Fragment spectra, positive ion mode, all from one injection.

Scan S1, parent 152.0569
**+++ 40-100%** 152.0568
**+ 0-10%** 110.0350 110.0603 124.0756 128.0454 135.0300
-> Ion formula C5H6N5O+; adduct and structure open. Confidence 1.00. It comes off at 1.4 min.
Peaks: 152.0568 = precursor; 135.0300 = C5H3N4O+ (NH3 lost); 110.0350 = C4H4N3O+ (CH2N2 lost)

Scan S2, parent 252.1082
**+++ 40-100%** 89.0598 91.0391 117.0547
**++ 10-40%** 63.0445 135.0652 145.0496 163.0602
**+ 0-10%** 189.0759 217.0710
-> Ion formula C9H18NO7+; adduct and structure open. Confidence 1.00. It comes off at 4.8 min.
Peaks: 217.0710 = C9H13O6+ (H2O + NH3 lost); 163.0602 = C6H11O5+ (C3H7NO2 lost); 145.0496 = C6H9O4+ (C3H9NO3 lost); 135.0652 = C5H11O4+ (C4H7NO3 lost); 117.0547 = C5H9O3+ (C4H9NO4 lost); 91.0391 = C3H7O3+ (C6H11NO4 lost); 89.0598 = C4H9O2+ (C5H9NO5 lost); 63.0445 = C2H7O2+ (C7H11NO5 lost)

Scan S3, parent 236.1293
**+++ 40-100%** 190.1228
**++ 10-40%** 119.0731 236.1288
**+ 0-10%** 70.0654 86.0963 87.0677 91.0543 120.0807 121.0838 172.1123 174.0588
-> Likely formula C13H17NO3 ([M+H]+, ion C13H18NO3+). Likely class: Carboxylic acids and derivatives. Confidence 0.99. It comes off at 2.9 min.
Chance of each structure for C13H17NO3 [M+H]+: CC(=O)C(C)NC(Cc1ccccc1)C(=O)O (in silico), p=0.19; other, p=0.81
Peaks: 236.1288 = precursor; 190.1228 = C12H16NO+ (CH2O2 lost); 172.1123 = C12H14N+ (CH2O2 + H2O lost); 120.0807 = C8H10N+ (C5H8O3 lost); 119.0731 = C8H9N+•

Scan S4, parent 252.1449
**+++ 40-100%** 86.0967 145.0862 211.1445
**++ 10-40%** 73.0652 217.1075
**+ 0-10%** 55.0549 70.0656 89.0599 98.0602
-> Ion formula C10H22NO6+; adduct and structure open. Confidence 0.99. It comes off at 5.5 min.
Peaks: 217.1075 = C10H17O5+ (H2O + NH3 lost); 145.0862 = C7H13O3+ (C3H9NO3 lost); 73.0652 = C4H9O+ (C6H13NO5 lost)

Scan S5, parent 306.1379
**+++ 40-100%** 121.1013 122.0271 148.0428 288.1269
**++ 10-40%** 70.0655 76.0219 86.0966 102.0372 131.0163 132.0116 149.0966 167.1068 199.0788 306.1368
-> Likely formula C13H23NO5S ([M+H]+, ion C13H24NO5S+). Confidence 0.96. It comes off at 5.2 min.
Chance of each structure for C13H23NO5S [M+H]+: NC(CSC(CC=O)CCCCCCC(=O)O)C(=O)O (in silico), p=0.10; O=C(O)CCCCCCCCC(=O)NC(CS)C(=O)O (in silico), p=0.03; other, p=0.87
Peaks: 306.1368 = precursor; 288.1269 = C13H22NO4S+ (H2O lost); 199.0788 = C10H15O2S+ (C3H9NO3 lost); 167.1068 = C10H15O2+ (C3H9NO3S lost); 149.0966 = C10H13O+ (C3H11NO4S lost); 148.0428 = C5H10NO2S+ (C8H14O3 lost); 132.0116 = C4H6NO2S+ (C9H18O3 lost); 131.0163 = C5H7O2S+ (C8H17NO3 lost); 122.0271 = C3H8NO2S+ (C10H16O3 lost); 121.1013 = C9H13+ (C4H11NO5S lost); 102.0372 = C4H8NS+; 86.0966 = C5H12N+; 76.0219 = C2H6NS+; 70.0655 = C4H8N+

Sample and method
Species: Bacteroides thetaiotaomicron
Instrument: Q Exactive
Preparation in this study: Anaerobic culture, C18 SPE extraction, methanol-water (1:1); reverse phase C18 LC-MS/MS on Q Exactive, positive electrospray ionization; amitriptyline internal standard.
Time: 72 h
Treatment: Pickles extract
Strain: VPI-5482
Method: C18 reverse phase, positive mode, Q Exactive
Medium: PSB
Extract: C18 SPE, methanol-water (1:1)
Data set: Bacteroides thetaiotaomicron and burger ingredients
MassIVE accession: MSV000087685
